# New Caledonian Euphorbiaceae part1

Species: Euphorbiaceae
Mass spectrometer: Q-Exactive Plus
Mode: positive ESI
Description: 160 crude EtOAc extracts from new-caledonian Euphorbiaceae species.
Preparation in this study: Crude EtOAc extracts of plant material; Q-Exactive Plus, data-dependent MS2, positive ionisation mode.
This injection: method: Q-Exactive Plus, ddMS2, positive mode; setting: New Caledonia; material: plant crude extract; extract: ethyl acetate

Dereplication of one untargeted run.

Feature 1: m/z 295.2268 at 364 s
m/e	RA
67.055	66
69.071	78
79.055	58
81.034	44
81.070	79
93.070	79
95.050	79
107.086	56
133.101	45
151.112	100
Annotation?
C18H30O3, seen as [M+H]+: FA 18:3;O. Only the carbons, unsaturation and extra oxygens of the chain are known. Compound class: fatty acid.
Peak formulas, by exact mass: 151.112: C10H15O+; 133.101: C10H13+; 107.086: C8H11+; 95.050: C6H7O+; 93.070: C7H9+; 81.070: C6H9+; 81.034: C5H5O+; 79.055: C6H7+; 69.071: C5H9+; 67.055: C5H7+

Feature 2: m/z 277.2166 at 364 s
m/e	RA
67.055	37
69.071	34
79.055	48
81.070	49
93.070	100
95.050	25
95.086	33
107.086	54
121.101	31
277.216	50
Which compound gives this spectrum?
FA 18:4, C18H28O2, [M+H]+ (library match). Double-bond position and branching are not determined. Belongs to fatty acid.
Peak formulas, by exact mass: 277.216: C18H29O2+ precursor; 121.101: C9H13+; 107.086: C8H11+; 95.086: C7H11+; 95.050: C6H7O+; 93.070: C7H9+; 81.070: C6H9+; 79.055: C6H7+; 69.071: C5H9+; 67.055: C5H7+

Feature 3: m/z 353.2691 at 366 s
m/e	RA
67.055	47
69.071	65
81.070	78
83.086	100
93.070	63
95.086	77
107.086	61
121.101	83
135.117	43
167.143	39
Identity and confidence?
[M+H]+ of C21H36O4. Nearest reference: MG 18:3; the fit is partial. Belongs to monoacylglycerol.
Peak formulas, by exact mass: 135.117: C10H15+; 121.101: C9H13+; 107.086: C8H11+; 95.086: C7H11+; 93.070: C7H9+; 83.086: C6H11+; 81.070: C6H9+; 69.071: C5H9+; 67.055: C5H7+

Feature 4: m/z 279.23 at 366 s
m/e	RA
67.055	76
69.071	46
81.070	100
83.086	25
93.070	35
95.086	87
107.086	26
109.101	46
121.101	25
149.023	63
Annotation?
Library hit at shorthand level: FA 18:2;O | C18H32O3 | [M+H-H2O]+. Belongs to fatty acid.
Peak formulas, by exact mass: 121.101: C9H13+; 109.101: C8H13+; 107.086: C8H11+; 95.086: C7H11+; 93.070: C7H9+; 83.086: C6H11+; 81.070: C6H9+; 69.071: C5H9+; 67.055: C5H7+

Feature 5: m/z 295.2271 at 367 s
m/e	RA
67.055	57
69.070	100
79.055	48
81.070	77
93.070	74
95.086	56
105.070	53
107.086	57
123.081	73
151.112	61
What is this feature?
C18H30O3, seen as [M+H]+: FA 18:3;O. (fatty acid).
Peak formulas, by exact mass: 151.112: C10H15O+; 123.081: C8H11O+; 107.086: C8H11+; 105.070: C8H9+; 95.086: C7H11+; 93.070: C7H9+; 81.070: C6H9+; 79.055: C6H7+; 69.070: C5H9+; 67.055: C5H7+

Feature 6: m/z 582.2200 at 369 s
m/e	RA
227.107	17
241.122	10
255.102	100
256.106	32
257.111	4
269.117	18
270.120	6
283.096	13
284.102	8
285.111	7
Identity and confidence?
No confident match or formula.

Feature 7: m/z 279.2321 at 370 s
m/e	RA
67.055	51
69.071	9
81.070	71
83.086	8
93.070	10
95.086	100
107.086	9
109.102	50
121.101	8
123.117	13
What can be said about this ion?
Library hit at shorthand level: FA 18:2;O | C18H32O3 | [M+H-H2O]+. Class: fatty acid.
Peak formulas, by exact mass: 123.117: C9H15+; 121.101: C9H13+; 109.102: C8H13+; 107.086: C8H11+; 95.086: C7H11+; 93.070: C7H9+; 83.086: C6H11+; 81.070: C6H9+; 69.071: C5H9+; 67.055: C5H7+

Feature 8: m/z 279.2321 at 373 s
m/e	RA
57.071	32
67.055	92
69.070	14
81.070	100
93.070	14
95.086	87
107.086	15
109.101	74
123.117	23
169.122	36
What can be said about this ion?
C18H32O3, seen as [M+H-H2O]+: FA 18:2;O. (fatty acid).
Peak formulas, by exact mass: 123.117: C9H15+; 109.101: C8H13+; 107.086: C8H11+; 95.086: C7H11+; 93.070: C7H9+; 81.070: C6H9+; 69.070: C5H9+; 67.055: C5H7+; 57.071: C4H9+

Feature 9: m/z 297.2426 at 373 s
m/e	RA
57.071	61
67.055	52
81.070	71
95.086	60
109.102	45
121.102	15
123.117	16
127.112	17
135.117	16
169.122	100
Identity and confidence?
Best formula C18H32O3 as [M+H]+; not identified further.
Peak formulas, by exact mass: 169.122: C10H17O2+; 135.117: C10H15+; 127.112: C8H15O+; 123.117: C9H15+; 121.102: C9H13+; 109.102: C8H13+; 95.086: C7H11+; 81.070: C6H9+; 67.055: C5H7+; 57.071: C4H9+

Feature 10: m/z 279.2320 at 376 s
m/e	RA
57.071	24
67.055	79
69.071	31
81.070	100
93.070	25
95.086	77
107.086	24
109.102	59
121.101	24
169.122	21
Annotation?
Lipid FA 18:2;O (C18H32O3, [M+H-H2O]+), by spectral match. Compound class: fatty acid.
Peak formulas, by exact mass: 121.101: C9H13+; 109.102: C8H13+; 107.086: C8H11+; 95.086: C7H11+; 93.070: C7H9+; 81.070: C6H9+; 69.071: C5H9+; 67.055: C5H7+; 57.071: C4H9+

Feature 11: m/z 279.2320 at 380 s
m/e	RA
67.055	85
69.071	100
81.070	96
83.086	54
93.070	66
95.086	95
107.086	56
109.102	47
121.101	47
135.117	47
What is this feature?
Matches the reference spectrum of FA 18:2;O: C18H32O3, ion [M+H-H2O]+. Only the carbons, unsaturation and extra oxygens of the chain are known. Class: fatty acid.
Peak formulas, by exact mass: 135.117: C10H15+; 121.101: C9H13+; 109.102: C8H13+; 107.086: C8H11+; 95.086: C7H11+; 93.070: C7H9+; 83.086: C6H11+; 81.070: C6H9+; 69.071: C5H9+; 67.055: C5H7+

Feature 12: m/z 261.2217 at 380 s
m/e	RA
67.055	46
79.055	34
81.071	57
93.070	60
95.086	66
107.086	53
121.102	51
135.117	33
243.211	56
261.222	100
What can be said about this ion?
Lipid FA 18:3 (C18H30O2, [M+H-H2O]+), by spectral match. Compound class: fatty acid.
Peak formulas, by exact mass: 261.222: C18H29O+ precursor; 243.211: C18H27+; 135.117: C10H15+; 121.102: C9H13+; 107.086: C8H11+; 95.086: C7H11+; 93.070: C7H9+; 81.071: C6H9+; 79.055: C6H7+; 67.055: C5H7+

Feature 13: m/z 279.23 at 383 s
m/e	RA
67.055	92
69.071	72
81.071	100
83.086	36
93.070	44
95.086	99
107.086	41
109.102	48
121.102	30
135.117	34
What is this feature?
C18H32O3, seen as [M+H-H2O]+: FA 18:2;O. (fatty acid).
Peak formulas, by exact mass: 135.117: C10H15+; 121.102: C9H13+; 109.102: C8H13+; 107.086: C8H11+; 95.086: C7H11+; 93.070: C7H9+; 83.086: C6H11+; 81.071: C6H9+; 69.071: C5H9+; 67.055: C5H7+

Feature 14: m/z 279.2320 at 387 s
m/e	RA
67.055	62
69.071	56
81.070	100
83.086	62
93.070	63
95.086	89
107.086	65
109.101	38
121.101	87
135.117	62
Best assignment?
C18H32O3, seen as [M+H-H2O]+: FA 18:2;O. Only the carbons, unsaturation and extra oxygens of the chain are known. (fatty acid).
Peak formulas, by exact mass: 135.117: C10H15+; 121.101: C9H13+; 109.101: C8H13+; 107.086: C8H11+; 95.086: C7H11+; 93.070: C7H9+; 83.086: C6H11+; 81.070: C6H9+; 69.071: C5H9+; 67.055: C5H7+

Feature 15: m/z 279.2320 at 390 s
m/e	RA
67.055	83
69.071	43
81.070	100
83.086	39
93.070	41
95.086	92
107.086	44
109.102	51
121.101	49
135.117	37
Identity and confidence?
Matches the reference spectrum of FA 18:2;O: C18H32O3, ion [M+H-H2O]+. Class: fatty acid.
Peak formulas, by exact mass: 135.117: C10H15+; 121.101: C9H13+; 109.102: C8H13+; 107.086: C8H11+; 95.086: C7H11+; 93.070: C7H9+; 83.086: C6H11+; 81.070: C6H9+; 69.071: C5H9+; 67.055: C5H7+

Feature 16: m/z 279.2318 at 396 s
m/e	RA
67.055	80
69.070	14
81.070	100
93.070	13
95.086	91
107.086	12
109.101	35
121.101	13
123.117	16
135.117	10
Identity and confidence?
Lipid FA 18:2;O (C18H32O3, [M+H-H2O]+), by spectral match. Only the carbons, unsaturation and extra oxygens of the chain are known. (fatty acid).
Peak formulas, by exact mass: 135.117: C10H15+; 123.117: C9H15+; 121.101: C9H13+; 109.101: C8H13+; 107.086: C8H11+; 95.086: C7H11+; 93.070: C7H9+; 81.070: C6H9+; 69.070: C5H9+; 67.055: C5H7+

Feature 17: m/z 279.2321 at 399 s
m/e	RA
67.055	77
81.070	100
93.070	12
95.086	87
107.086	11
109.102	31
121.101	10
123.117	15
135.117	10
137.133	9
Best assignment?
C18H32O3, seen as [M+H-H2O]+: FA 18:2;O. Belongs to fatty acid.
Peak formulas, by exact mass: 137.133: C10H17+; 135.117: C10H15+; 123.117: C9H15+; 121.101: C9H13+; 109.102: C8H13+; 107.086: C8H11+; 95.086: C7H11+; 93.070: C7H9+; 81.070: C6H9+; 67.055: C5H7+

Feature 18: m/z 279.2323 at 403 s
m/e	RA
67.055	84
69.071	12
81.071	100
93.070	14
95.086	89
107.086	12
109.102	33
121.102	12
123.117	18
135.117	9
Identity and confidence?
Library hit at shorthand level: FA 18:2;O | C18H32O3 | [M+H-H2O]+. Compound class: fatty acid.
Peak formulas, by exact mass: 135.117: C10H15+; 123.117: C9H15+; 121.102: C9H13+; 109.102: C8H13+; 107.086: C8H11+; 95.086: C7H11+; 93.070: C7H9+; 81.071: C6H9+; 69.071: C5H9+; 67.055: C5H7+

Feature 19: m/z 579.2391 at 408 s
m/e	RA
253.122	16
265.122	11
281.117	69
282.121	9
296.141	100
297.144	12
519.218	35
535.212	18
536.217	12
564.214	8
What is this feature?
Unknown.

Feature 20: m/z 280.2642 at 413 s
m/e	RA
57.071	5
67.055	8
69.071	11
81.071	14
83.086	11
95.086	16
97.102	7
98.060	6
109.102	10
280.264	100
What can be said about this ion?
Not annotated.

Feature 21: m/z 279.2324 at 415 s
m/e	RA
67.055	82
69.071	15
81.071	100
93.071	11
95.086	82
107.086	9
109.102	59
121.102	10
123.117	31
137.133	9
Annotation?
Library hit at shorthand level: FA 18:2;O | C18H32O3 | [M+H-H2O]+. (fatty acid).
Peak formulas, by exact mass: 137.133: C10H17+; 123.117: C9H15+; 121.102: C9H13+; 109.102: C8H13+; 107.086: C8H11+; 95.086: C7H11+; 93.071: C7H9+; 81.071: C6H9+; 69.071: C5H9+; 67.055: C5H7+

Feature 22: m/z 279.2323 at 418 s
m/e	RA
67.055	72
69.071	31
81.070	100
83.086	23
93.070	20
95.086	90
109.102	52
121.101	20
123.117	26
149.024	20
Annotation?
Lipid FA 18:2;O (C18H32O3, [M+H-H2O]+), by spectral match. (fatty acid).
Peak formulas, by exact mass: 123.117: C9H15+; 121.101: C9H13+; 109.102: C8H13+; 95.086: C7H11+; 93.070: C7H9+; 83.086: C6H11+; 81.070: C6H9+; 69.071: C5H9+; 67.055: C5H7+

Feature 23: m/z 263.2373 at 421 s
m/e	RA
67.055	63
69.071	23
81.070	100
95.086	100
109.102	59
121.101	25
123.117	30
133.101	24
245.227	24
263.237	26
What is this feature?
Not annotated.

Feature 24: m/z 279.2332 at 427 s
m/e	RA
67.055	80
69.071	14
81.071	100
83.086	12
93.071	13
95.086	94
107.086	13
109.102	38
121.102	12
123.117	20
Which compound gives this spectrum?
FA 18:2;O, C18H32O3, [M+H-H2O]+ (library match). Compound class: fatty acid.
Peak formulas, by exact mass: 123.117: C9H15+; 121.102: C9H13+; 109.102: C8H13+; 107.086: C8H11+; 95.086: C7H11+; 93.071: C7H9+; 83.086: C6H11+; 81.071: C6H9+; 69.071: C5H9+; 67.055: C5H7+

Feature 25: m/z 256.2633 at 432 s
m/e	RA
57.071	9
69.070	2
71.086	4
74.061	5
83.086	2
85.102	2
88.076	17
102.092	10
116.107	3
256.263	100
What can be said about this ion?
Palmitamide, C16H33NO, [M+H]+, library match (level 2). SMILES CCCCCCCCCCCCCCCC(N)=O In shorthand, FA 16:0 amide. Chain, branch and double-bond positions are not determined. Belongs to Fatty Acyls.
Peak formulas, by exact mass: 256.263: C16H34NO+ precursor; 116.107: C6H14NO+; 102.092: C5H12NO+; 88.076: C4H10NO+; 85.102: C6H13+; 83.086: C6H11+; 74.061: C3H8NO+; 71.086: C5H11+; 69.070: C5H9+; 57.071: C4H9+

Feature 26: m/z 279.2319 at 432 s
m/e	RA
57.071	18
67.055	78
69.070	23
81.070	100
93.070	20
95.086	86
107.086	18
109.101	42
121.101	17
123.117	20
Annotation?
Lipid FA 18:2;O (C18H32O3, [M+H-H2O]+), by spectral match. Belongs to fatty acid.
Peak formulas, by exact mass: 123.117: C9H15+; 121.101: C9H13+; 109.101: C8H13+; 107.086: C8H11+; 95.086: C7H11+; 93.070: C7H9+; 81.070: C6H9+; 69.070: C5H9+; 67.055: C5H7+; 57.071: C4H9+

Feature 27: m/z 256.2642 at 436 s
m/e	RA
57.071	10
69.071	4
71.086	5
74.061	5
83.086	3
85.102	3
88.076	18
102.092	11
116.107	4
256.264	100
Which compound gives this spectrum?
[M+H]+, C16H33NO, CCCCCCCCCCCCCCCC(N)=O, Palmitamide [level 2] Shorthand FA 16:0 amide. Chain, branch and double-bond positions are not determined. Belongs to Lipids and lipid-like molecules / Fatty Acyls.
Peak formulas, by exact mass: 256.264: C16H34NO+ precursor; 116.107: C6H14NO+; 102.092: C5H12NO+; 88.076: C4H10NO+; 85.102: C6H13+; 83.086: C6H11+; 74.061: C3H8NO+; 71.086: C5H11+; 69.071: C5H9+; 57.071: C4H9+

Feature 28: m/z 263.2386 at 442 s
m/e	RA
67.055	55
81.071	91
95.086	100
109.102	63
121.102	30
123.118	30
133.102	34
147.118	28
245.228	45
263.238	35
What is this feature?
2,4,6-Tri-tert-butylphenol, C18H30O, [M+H]+, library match (level 2). SMILES CC(C)(C)c1cc(C(C)(C)C)c(O)c(C(C)(C)C)c1. Class: Benzenoids > Benzene and substituted derivatives.
Peak formulas, by exact mass: 263.238: C18H31O+ precursor; 245.228: C18H29+; 147.118: C11H15+; 133.102: C10H13+; 123.118: C9H15+; 121.102: C9H13+; 109.102: C8H13+; 95.086: C7H11+; 81.071: C6H9+; 67.055: C5H7+

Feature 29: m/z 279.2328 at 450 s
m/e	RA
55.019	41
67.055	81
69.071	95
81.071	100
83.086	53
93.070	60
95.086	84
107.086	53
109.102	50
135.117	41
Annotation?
C18H32O3, seen as [M+H-H2O]+: FA 18:2;O. Belongs to fatty acid.
Peak formulas, by exact mass: 135.117: C10H15+; 109.102: C8H13+; 107.086: C8H11+; 95.086: C7H11+; 93.070: C7H9+; 83.086: C6H11+; 81.071: C6H9+; 69.071: C5H9+; 67.055: C5H7+

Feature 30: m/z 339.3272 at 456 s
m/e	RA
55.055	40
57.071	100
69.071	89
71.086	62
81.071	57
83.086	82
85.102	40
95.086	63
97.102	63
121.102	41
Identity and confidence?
FA 22:1, C22H42O2, [M+H]+ (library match). Belongs to fatty acid.
Peak formulas, by exact mass: 121.102: C9H13+; 97.102: C7H13+; 95.086: C7H11+; 85.102: C6H13+; 83.086: C6H11+; 81.071: C6H9+; 71.086: C5H11+; 69.071: C5H9+; 57.071: C4H9+; 55.055: C4H7+

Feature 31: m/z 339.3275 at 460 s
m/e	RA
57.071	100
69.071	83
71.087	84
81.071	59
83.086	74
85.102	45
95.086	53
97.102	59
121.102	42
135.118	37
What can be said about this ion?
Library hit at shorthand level: FA 22:1 | C22H42O2 | [M+H]+. Compound class: fatty acid.
Peak formulas, by exact mass: 135.118: C10H15+; 121.102: C9H13+; 97.102: C7H13+; 95.086: C7H11+; 85.102: C6H13+; 83.086: C6H11+; 81.071: C6H9+; 71.087: C5H11+; 69.071: C5H9+; 57.071: C4H9+

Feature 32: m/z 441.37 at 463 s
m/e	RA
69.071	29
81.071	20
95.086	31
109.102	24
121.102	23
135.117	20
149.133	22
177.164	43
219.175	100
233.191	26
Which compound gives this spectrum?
[M+H]+ of C30H48O2. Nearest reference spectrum 22-Hydoxy-2-hopen-1-one, CC12CCC(C(C)(C)O)C1CCC1(C)C2CCC2C3(C)C(=O)C=CC(C)(C)C3CCC21C; the fit is partial, so an isomer is as likely.
Peak formulas, by exact mass: 233.191: C16H25O+; 219.175: C15H23O+; 177.164: C13H21+; 149.133: C11H17+; 135.117: C10H15+; 121.102: C9H13+; 109.102: C8H13+; 95.086: C7H11+; 81.071: C6H9+; 69.071: C5H9+

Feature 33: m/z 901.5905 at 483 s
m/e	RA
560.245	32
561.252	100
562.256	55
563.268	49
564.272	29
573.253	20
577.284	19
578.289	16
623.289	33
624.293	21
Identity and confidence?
Unassigned.

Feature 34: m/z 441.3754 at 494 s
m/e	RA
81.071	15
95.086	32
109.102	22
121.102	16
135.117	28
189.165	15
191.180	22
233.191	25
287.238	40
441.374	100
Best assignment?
Putatively 11-oxo-alpha-amyrin (C30H48O2, [M+H]+): CC1CCC2(C)CCC3(C)C(=CC(=O)C4C5(C)CCC(O)C(C)(C)C5CCC43C)C2C1C. (Lipids and lipid-like molecules > Prenol lipids).
Peak formulas, by exact mass: 441.374: C30H49O2+ precursor; 287.238: C20H31O+; 233.191: C16H25O+; 191.180: C14H23+; 189.165: C14H21+; 135.117: C10H15+; 121.102: C9H13+; 109.102: C8H13+; 95.086: C7H11+; 81.071: C6H9+

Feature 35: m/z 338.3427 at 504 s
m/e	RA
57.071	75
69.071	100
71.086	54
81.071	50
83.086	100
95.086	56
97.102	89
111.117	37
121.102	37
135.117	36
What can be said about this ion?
FA 22:1 amide, C22H43NO, [M+H]+ (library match). Double-bond position and branching are not determined. Compound class: fatty acid amide.
Peak formulas, by exact mass: 135.117: C10H15+; 121.102: C9H13+; 111.117: C8H15+; 97.102: C7H13+; 95.086: C7H11+; 83.086: C6H11+; 81.071: C6H9+; 71.086: C5H11+; 69.071: C5H9+; 57.071: C4H9+

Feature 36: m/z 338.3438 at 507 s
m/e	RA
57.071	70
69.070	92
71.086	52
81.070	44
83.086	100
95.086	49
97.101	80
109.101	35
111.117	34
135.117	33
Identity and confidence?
Lipid FA 22:1 amide (C22H43NO, [M+H]+), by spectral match. (fatty acid amide).
Peak formulas, by exact mass: 135.117: C10H15+; 111.117: C8H15+; 109.101: C8H13+; 97.101: C7H13+; 95.086: C7H11+; 83.086: C6H11+; 81.070: C6H9+; 71.086: C5H11+; 69.070: C5H9+; 57.071: C4H9+

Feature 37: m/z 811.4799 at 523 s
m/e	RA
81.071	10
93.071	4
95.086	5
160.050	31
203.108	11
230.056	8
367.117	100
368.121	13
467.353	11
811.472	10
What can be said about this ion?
Unknown.

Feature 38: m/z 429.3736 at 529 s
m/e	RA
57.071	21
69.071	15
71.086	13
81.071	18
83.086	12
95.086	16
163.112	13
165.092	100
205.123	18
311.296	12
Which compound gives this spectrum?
Unassigned.

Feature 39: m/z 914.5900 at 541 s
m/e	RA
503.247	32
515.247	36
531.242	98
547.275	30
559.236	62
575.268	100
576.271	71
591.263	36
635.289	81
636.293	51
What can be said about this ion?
No annotation.

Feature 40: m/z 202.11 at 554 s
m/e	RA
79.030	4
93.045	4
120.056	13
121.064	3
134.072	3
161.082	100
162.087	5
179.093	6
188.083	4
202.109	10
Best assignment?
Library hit: Zeatin; C10H13N5O; [M+H-H2O]+; CC(=CCNc1ncnc2[nH]cnc12)CO. Belongs to Imidazopyrimidines.
Peak formulas, by exact mass: 202.109: C10H12N5+ precursor; 161.082: C8H9N4+; 134.072: C7H8N3+; 120.056: C6H6N3+; 79.030: C4H3N2+
